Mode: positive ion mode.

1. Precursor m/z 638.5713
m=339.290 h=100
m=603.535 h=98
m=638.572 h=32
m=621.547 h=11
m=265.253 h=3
Fragments are those of a diacylglycerol. Mass fits DG 18:1_18:1, C39H72O5, as [M+NH4]+. Double-bond positions are not determined. Elutes at 8.0 min.
Peak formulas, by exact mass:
- 638.572 = C39H76NO5+ precursor
- 621.547 = C39H73O5+ (NH3 lost)
- 603.535 = C39H71O4+ (H2O + NH3 lost)
- 339.290 = C21H39O3+

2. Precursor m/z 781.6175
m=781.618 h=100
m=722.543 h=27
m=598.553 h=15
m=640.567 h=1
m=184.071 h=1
C43H87N2NaO6P+; most likely C43H87N2O6P as [M+Na]+. No structure assigned. Likely class: Sphingolipids. Estimated probability 0.90. Elutes at 7.2 min.
Peak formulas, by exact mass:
- 781.618 = C43H87N2NaO6P+ precursor
- 722.543 = C40H78NNaO6P+ (C3H9N lost)

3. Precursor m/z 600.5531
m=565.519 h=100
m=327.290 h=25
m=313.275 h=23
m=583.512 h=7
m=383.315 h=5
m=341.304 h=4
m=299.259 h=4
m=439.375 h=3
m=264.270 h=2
Lipid: DG 16:0_17:0 (C36H70O5, [M+NH4]+). Elutes at 8.1 min.
Peak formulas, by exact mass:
- 565.519 = C36H69O4+ (H2O + NH3 lost)
- 341.304 = C21H41O3+
- 327.290 = C20H39O3+
- 313.275 = C19H37O3+
- 299.259 = C18H35O3+

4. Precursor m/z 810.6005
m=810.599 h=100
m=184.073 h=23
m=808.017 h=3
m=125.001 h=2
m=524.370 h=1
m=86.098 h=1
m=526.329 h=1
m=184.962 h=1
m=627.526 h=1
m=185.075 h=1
[M+H]+ of PC 38:4, C46H84NO8P (rule-based lipid annotation). Elutes at 6.9 min.
Peak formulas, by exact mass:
- 810.599 = C46H85NO8P+ precursor
- 524.370 = C26H55NO7P+
- 184.073 = C5H15NO4P+
- 125.001 = C2H6O4P+

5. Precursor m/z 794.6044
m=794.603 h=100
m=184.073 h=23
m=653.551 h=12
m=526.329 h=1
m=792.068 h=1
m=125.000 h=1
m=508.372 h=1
ether phosphatidylcholine; PC O-38:5; C46H84NO7P; [M+H]+. Elutes at 7.2 min.
Peak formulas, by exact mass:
- 794.603 = C46H85NO7P+ precursor
- 526.329 = C28H49NO6P+
- 184.073 = C5H15NO4P+

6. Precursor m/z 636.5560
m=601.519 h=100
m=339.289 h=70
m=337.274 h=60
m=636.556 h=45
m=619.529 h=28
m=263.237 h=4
Fragments are those of a diacylglycerol. Mass fits DG 18:1_18:2, C39H70O5, as [M+NH4]+. Chain lengths come from the fragments; sn-positions and double-bond positions are open. Elutes at 7.7 min.
Peak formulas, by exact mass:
- 636.556 = C39H74NO5+ precursor
- 619.529 = C39H71O5+ (NH3 lost)
- 601.519 = C39H69O4+ (H2O + NH3 lost)
- 339.289 = C21H39O3+
- 337.274 = C21H37O3+

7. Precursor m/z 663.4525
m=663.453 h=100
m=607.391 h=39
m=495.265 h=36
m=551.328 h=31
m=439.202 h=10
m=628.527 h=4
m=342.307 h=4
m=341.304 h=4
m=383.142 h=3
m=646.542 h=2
Level 2: Tris(2,4-di-tert-butylphenyl)phosphate | C42H63O4P | [M+H]+ | CC(C)(C)c1ccc(OP(=O)(Oc2ccc(C(C)(C)C)cc2C(C)(C)C)Oc2ccc(C(C)(C)C)cc2C(C)(C)C)c(C(C)(C)C)c1. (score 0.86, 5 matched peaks). Elutes at 8.0 min.
Peak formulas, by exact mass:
- 663.453 = C42H64O4P+ precursor
- 607.391 = C38H56O4P+ (C4H8 lost)
- 551.328 = C34H48O4P+
- 495.265 = C30H40O4P+
- 439.202 = C26H32O4P+
- 383.142 = C22H24O4P+

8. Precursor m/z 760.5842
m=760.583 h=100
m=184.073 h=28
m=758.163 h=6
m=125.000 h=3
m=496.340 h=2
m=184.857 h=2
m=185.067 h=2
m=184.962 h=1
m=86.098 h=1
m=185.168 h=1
Fragments are those of a phosphatidylcholine. Mass fits PC 34:1, C42H82NO8P, as [M+H]+. Elutes at 6.7 min.
Peak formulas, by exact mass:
- 760.583 = C42H83NO8P+ precursor
- 496.340 = C24H51NO7P+
- 184.073 = C5H15NO4P+
- 125.000 = C2H6O4P+

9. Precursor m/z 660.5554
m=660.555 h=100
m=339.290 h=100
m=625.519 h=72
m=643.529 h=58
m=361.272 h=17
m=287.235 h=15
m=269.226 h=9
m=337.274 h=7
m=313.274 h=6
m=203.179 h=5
Fragments are those of a diacylglycerol. Mass fits DG 18:1_20:4, C41H70O5, as [M+NH4]+. Elutes at 7.6 min.
Peak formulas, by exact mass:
- 660.555 = C41H74NO5+ precursor
- 643.529 = C41H71O5+ (NH3 lost)
- 625.519 = C41H69O4+ (H2O + NH3 lost)
- 361.272 = C23H37O3+
- 339.290 = C21H39O3+
- 337.274 = C21H37O3+
- 313.274 = C19H37O3+
- 269.226 = C20H29+
- 203.179 = C15H23+

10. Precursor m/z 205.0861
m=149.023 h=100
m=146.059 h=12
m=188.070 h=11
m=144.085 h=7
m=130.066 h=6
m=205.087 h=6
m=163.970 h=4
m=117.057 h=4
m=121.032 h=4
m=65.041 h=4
Composition C12H13O3+; not identified further. Estimated probability 0.96. Elutes at 7.6 min.
Peak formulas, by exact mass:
- 205.087 = C12H13O3+ precursor
- 149.023 = C8H5O3+ (C4H8 lost)
Structure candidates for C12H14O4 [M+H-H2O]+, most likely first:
- Diethyl phthalate, CCOC(=O)c1ccccc1C(=O)OCC: 0.13
- Monobutyl phthalate, CCCCOC(=O)c1ccccc1C(=O)O: 0.05
- not listed: 0.82

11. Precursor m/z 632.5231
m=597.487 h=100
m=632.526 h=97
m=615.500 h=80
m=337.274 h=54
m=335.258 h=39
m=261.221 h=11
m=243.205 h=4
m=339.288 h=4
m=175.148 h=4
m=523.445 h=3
Fragments are those of a diacylglycerol. Mass fits DG 18:2_18:3, C39H66O5, as [M+NH4]+. Elutes at 6.9 min.
Peak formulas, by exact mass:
- 632.526 = C39H70NO5+ precursor
- 615.500 = C39H67O5+ (NH3 lost)
- 597.487 = C39H65O4+ (H2O + NH3 lost)
- 337.274 = C21H37O3+
- 335.258 = C21H35O3+
- 261.221 = C18H29O+

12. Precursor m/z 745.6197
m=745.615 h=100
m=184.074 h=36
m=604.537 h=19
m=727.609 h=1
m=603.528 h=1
[M+H]+ of SM 37:1;O2, C42H85N2O6P (rule-based lipid annotation). Elutes at 6.9 min.
Peak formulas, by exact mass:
- 745.615 = C42H86N2O6P+ precursor
- 184.074 = C5H15NO4P+

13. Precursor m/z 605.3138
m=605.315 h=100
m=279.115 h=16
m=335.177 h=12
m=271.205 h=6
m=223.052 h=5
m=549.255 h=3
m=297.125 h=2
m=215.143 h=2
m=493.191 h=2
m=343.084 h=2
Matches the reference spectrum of Bis (2,4-di-tert-butylphenyl) pentaerythritol diphosphite. Formula C33H50O6P2, ion [M+H]+, structure CC(C)(C)c1ccc(OP2OCC3(CO2)COP(Oc2ccc(C(C)(C)C)cc2C(C)(C)C)OC3)c(C(C)(C)C)c1. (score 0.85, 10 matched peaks). Elutes at 7.4 min.
Peak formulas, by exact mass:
- 605.315 = C33H51O6P2+ precursor
- 335.177 = C19H28O3P+
- 279.115 = C15H20O3P+
- 271.205 = C19H27O+
- 223.052 = C11H12O3P+
- 215.143 = C15H19O+

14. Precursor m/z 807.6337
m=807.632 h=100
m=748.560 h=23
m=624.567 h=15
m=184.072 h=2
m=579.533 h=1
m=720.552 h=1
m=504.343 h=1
[M+Na]+ of SM 40:2;O2, C45H89N2O6P. Estimated probability 0.99. Elutes at 7.3 min.
Peak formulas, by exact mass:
- 807.632 = C45H89N2NaO6P+ precursor
- 748.560 = C42H80NNaO6P+ (C3H9N lost)
- 624.567 = C40H75NNaO2+

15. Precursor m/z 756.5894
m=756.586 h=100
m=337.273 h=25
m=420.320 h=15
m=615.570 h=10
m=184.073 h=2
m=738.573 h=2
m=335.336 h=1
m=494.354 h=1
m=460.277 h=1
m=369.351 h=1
Composition C43H83NO7P+; not identified further. Likely class: Glycerophospholipids. Estimated probability 1.00. Elutes at 7.9 min.
Peak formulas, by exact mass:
- 756.586 = C43H83NO7P+ precursor
- 615.570 = C41H75O3+
- 337.273 = C21H37O3+
- 184.073 = C5H15NO4P+

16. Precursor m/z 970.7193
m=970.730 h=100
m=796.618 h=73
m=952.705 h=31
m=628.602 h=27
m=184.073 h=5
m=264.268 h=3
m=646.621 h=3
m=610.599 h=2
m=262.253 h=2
C54H100NO13+; most likely C54H99NO13 as [M+H]+. No structure assigned. Estimated probability 0.99. Elutes at 7.3 min.
Peak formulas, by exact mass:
- 970.730 = C54H100NO13+ precursor
- 952.705 = C54H98NO12+ (H2O lost)
- 796.618 = C42H86NO12+
- 628.602 = C42H78NO2+
- 264.268 = C18H34N+

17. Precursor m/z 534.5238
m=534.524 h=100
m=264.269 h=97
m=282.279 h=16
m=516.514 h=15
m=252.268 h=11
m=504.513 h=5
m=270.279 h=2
Composition C35H68NO2+; not identified further. Estimated probability 1.00. Elutes at 7.1 min.
Peak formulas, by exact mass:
- 534.524 = C35H68NO2+ precursor
- 516.514 = C35H66NO+ (H2O lost)
- 504.513 = C34H66NO+ (CH2O lost)
- 282.279 = C18H36NO+
- 264.269 = C18H34N+
- 252.268 = C17H34N+

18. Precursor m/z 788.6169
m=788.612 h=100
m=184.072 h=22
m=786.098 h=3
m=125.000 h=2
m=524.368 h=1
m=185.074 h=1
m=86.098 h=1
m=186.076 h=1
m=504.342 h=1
Lipid: PC 36:1 (C44H86NO8P, [M+H]+). Only the total of carbons and double bonds is known. Elutes at 7.3 min.
Peak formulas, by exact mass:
- 788.612 = C44H87NO8P+ precursor
- 524.368 = C26H55NO7P+
- 184.072 = C5H15NO4P+
- 125.000 = C2H6O4P+

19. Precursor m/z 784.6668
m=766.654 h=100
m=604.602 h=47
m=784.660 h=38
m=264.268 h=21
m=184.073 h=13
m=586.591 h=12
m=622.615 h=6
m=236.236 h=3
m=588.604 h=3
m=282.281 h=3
C46H90NO8+; most likely C46H89NO8 as [M+H]+. No structure assigned. Estimated probability 1.00. Elutes at 7.9 min.
Peak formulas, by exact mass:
- 784.660 = C46H90NO8+ precursor
- 766.654 = C46H88NO7+ (H2O lost)
- 622.615 = C40H80NO3+
- 604.602 = C40H78NO2+
- 586.591 = C40H76NO+
- 264.268 = C18H34N+
- 184.073 = C9H12O4+•

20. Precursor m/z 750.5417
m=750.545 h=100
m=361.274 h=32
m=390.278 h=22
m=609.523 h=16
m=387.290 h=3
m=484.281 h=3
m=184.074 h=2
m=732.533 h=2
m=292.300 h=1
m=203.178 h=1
Composition C43H77NO7P+; not identified further. Estimated probability 0.99. Elutes at 6.9 min.
Peak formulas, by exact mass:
- 750.545 = C43H77NO7P+ precursor
- 732.533 = C43H75NO6P+ (H2O lost)
- 484.281 = C25H43NO6P+
- 387.290 = C25H39O3+
- 361.274 = C23H37O3+
- 292.300 = C20H38N+
- 203.178 = C15H23+
- 184.074 = C5H15NO4P+

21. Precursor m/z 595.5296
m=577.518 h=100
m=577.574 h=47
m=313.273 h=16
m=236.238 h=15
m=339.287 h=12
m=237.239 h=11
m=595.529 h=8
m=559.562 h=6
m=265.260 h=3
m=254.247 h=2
C37H71O5+; most likely C37H70O5 as [M+H]+. No structure assigned. Likely class: Glycerolipids. Estimated probability 1.00. Elutes at 8.0 min.
Peak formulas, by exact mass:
- 595.529 = C37H71O5+ precursor
- 577.518 = C37H69O4+ (H2O lost)
- 313.273 = C19H37O3+

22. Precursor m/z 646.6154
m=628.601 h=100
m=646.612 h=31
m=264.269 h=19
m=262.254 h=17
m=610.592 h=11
C42H80NO3+; most likely C42H79NO3 as [M+H]+. No structure assigned. Estimated probability 0.99. Elutes at 8.2 min.
Peak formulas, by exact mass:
- 646.612 = C42H80NO3+ precursor
- 628.601 = C42H78NO2+ (H2O lost)
- 610.592 = C42H76NO+ (2 H2O lost)
- 264.269 = C18H34N+
- 262.254 = C18H32N+

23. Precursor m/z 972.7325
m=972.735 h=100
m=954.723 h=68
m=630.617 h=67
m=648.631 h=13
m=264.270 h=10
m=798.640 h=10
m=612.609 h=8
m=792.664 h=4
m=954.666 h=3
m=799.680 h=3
C54H101NO13, [M+H]+: Hex2Cer 18:1;O2/24:1 or an isomer (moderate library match). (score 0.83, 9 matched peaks). Elutes at 7.7 min.
Peak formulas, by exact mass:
- 972.735 = C54H102NO13+ precursor
- 954.723 = C54H100NO12+ (H2O lost)
- 648.631 = C42H82NO3+
- 630.617 = C42H80NO2+
- 612.609 = C42H78NO+
- 264.270 = C18H34N+

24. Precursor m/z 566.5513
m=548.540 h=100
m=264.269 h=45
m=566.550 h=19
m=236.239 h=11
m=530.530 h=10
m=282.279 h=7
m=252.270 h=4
Head-group and chain ions give ceramide: Cer 18:1;O2/18:0, C36H71NO3, [M+H]+. Double-bond positions are not determined. Elutes at 7.4 min.
Peak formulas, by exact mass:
- 566.550 = C36H72NO3+ precursor
- 548.540 = C36H70NO2+ (H2O lost)
- 530.530 = C36H68NO+ (2 H2O lost)
- 282.279 = C18H36NO+
- 264.269 = C18H34N+
- 236.239 = C16H30N+

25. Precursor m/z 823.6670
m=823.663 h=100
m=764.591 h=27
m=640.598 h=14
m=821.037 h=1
C46H93N2NaO6P+; most likely C46H93N2O6P as [M+Na]+. No structure assigned. Likely class: Sphingolipids. Estimated probability 0.99. Elutes at 8.1 min.
Peak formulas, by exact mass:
- 823.663 = C46H93N2NaO6P+ precursor
- 764.591 = C43H84NNaO6P+ (C3H9N lost)
- 640.598 = C41H79NNaO2+

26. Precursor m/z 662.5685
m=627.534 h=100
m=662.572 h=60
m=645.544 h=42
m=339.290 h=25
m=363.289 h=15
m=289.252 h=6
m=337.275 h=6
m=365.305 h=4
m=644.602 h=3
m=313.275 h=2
diacylglycerol; DG 18:1_20:3; C41H72O5; [M+NH4]+. Elutes at 7.9 min.
Peak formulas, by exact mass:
- 662.572 = C41H76NO5+ precursor
- 645.544 = C41H73O5+ (NH3 lost)
- 627.534 = C41H71O4+ (H2O + NH3 lost)
- 363.289 = C23H39O3+
- 339.290 = C21H39O3+
- 337.275 = C21H37O3+
- 289.252 = C20H33O+

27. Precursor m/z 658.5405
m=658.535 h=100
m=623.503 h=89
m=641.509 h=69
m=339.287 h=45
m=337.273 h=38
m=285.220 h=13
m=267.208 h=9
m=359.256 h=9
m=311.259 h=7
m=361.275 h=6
Lipid: DG 38:6 (C41H68O5, [M+NH4]+). Elutes at 7.3 min.
Peak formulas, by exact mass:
- 658.535 = C41H72NO5+ precursor
- 623.503 = C41H67O4+ (H2O + NH3 lost)
- 361.275 = C23H37O3+
- 337.273 = C21H37O3+
- 311.259 = C19H35O3+
- 285.220 = C20H29O+

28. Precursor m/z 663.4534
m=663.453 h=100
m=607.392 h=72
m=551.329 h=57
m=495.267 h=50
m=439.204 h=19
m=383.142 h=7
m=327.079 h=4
C42H63O4P, seen as [M+H]+. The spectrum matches Tris(2,4-di-tert-butylphenyl)phosphate, CC(C)(C)c1ccc(OP(=O)(Oc2ccc(C(C)(C)C)cc2C(C)(C)C)Oc2ccc(C(C)(C)C)cc2C(C)(C)C)c(C(C)(C)C)c1 (MSI level 2). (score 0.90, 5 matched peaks). Elutes at 7.6 min.
Peak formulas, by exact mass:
- 663.453 = C42H64O4P+ precursor
- 607.392 = C38H56O4P+ (C4H8 lost)
- 551.329 = C34H48O4P+
- 495.267 = C30H40O4P+
- 439.204 = C26H32O4P+
- 383.142 = C22H24O4P+

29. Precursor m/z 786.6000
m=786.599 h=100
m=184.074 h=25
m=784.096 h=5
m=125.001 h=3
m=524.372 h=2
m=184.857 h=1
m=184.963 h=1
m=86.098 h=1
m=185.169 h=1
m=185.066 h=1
Fragments are those of a phosphatidylcholine. Mass fits PC 36:2, C44H84NO8P, as [M+H]+. Elutes at 6.9 min.
Peak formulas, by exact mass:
- 786.599 = C44H85NO8P+ precursor
- 524.372 = C26H55NO7P+
- 184.074 = C5H15NO4P+

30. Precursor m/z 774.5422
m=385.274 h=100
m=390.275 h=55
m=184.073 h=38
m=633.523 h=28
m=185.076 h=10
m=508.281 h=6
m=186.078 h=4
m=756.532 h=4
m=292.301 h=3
Composition C45H77NO7P+; not identified further. Likely class: Glycerophospholipids. Estimated probability 1.00. Elutes at 6.7 min.
Peak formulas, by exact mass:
- 633.523 = C43H69O3+
- 508.281 = C27H43NO6P+
- 390.275 = C20H41NO4P+
- 385.274 = C25H37O3+
- 184.073 = C5H15NO4P+

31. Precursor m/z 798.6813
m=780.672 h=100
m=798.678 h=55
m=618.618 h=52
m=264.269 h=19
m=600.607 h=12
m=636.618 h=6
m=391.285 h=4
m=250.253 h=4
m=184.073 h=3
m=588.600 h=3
C47H92NO8+; most likely C47H91NO8 as [M+H]+. No structure assigned. Estimated probability 1.00. Elutes at 8.2 min.
Peak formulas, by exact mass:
- 798.678 = C47H92NO8+ precursor
- 780.672 = C47H90NO7+ (H2O lost)
- 618.618 = C41H80NO2+
- 600.607 = C41H78NO+
- 391.285 = C24H39O4+
- 264.269 = C18H34N+
- 250.253 = C17H32N+

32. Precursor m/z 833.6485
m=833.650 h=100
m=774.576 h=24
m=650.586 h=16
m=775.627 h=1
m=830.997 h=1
[M+Na]+ of SM 42:3;O2, C47H91N2O6P. Estimated probability 0.97. Elutes at 7.4 min.
Peak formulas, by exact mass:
- 833.650 = C47H91N2NaO6P+ precursor
- 774.576 = C44H82NNaO6P+ (C3H9N lost)

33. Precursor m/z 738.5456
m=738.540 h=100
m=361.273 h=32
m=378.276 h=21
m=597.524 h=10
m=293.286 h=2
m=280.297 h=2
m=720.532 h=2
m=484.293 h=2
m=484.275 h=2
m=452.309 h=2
C42H77NO7P+; most likely C42H76NO7P as [M+H]+. No structure assigned. Estimated probability 0.99. Elutes at 6.9 min.
Peak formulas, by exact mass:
- 738.540 = C42H77NO7P+ precursor
- 720.532 = C42H75NO6P+ (H2O lost)
- 597.524 = C40H69O3+
- 378.276 = C19H41NO4P+
- 361.273 = C23H37O3+

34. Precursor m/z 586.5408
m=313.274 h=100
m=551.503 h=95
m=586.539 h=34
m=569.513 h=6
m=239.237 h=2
DG 16:0_16:0, C35H68O5, [M+NH4]+; diacylglycerol by its class-specific fragments. The spectrum gives chain length, not branching or attachment site. Elutes at 7.9 min.
Peak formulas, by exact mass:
- 586.539 = C35H72NO5+ precursor
- 569.513 = C35H69O5+ (NH3 lost)
- 551.503 = C35H67O4+ (H2O + NH3 lost)
- 313.274 = C19H37O3+

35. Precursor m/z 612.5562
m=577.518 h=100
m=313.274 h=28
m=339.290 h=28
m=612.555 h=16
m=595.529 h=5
DG 16:0_18:1, C37H70O5, [M+NH4]+; diacylglycerol by its class-specific fragments. Elutes at 8.0 min.
Peak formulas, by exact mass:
- 612.555 = C37H74NO5+ precursor
- 595.529 = C37H71O5+ (NH3 lost)
- 577.518 = C37H69O4+ (H2O + NH3 lost)
- 339.290 = C21H39O3+
- 313.274 = C19H37O3+

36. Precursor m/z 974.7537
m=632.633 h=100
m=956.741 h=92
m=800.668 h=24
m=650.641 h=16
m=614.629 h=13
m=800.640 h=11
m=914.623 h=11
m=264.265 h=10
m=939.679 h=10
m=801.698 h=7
C54H104NO13+; most likely C54H103NO13 as [M+H]+. No structure assigned. Estimated probability 0.96. Elutes at 8.2 min.
Peak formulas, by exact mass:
- 956.741 = C54H102NO12+ (H2O lost)
- 801.698 = C51H93O6+
- 650.641 = C42H84NO3+
- 632.633 = C42H82NO2+

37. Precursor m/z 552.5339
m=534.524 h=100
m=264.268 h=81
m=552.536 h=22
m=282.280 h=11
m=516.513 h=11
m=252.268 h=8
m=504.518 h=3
Level 3: Cer 18:1;O2/17:0 | C35H69NO3 | [M+H]+. Elutes at 7.3 min.
Peak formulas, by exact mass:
- 552.536 = C35H70NO3+ precursor
- 534.524 = C35H68NO2+ (H2O lost)
- 516.513 = C35H66NO+ (2 H2O lost)
- 282.280 = C18H36NO+
- 264.268 = C18H34N+
- 252.268 = C17H34N+

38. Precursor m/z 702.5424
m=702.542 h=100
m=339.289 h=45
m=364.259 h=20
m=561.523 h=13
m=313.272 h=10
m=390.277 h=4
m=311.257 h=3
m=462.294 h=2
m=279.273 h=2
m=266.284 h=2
C39H77NO7P+; most likely C39H76NO7P as [M+H]+. No structure assigned. Estimated probability 1.00. Elutes at 7.2 min.
Peak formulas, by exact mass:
- 702.542 = C39H77NO7P+ precursor
- 561.523 = C37H69O3+
- 390.277 = C20H41NO4P+
- 364.259 = C18H39NO4P+
- 339.289 = C21H39O3+
- 313.272 = C19H37O3+
- 311.257 = C19H35O3+
- 266.284 = C18H36N+

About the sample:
Study design: Untargeted lipidomics compares hepatic lipid profiles of wild type and knockout mice fed a high fat diet for 10 weeks. Each sample pooled liver tissue from three mice of the same group.
Run details: method: QTOF positive mode; run type: pooled QC
Dataset: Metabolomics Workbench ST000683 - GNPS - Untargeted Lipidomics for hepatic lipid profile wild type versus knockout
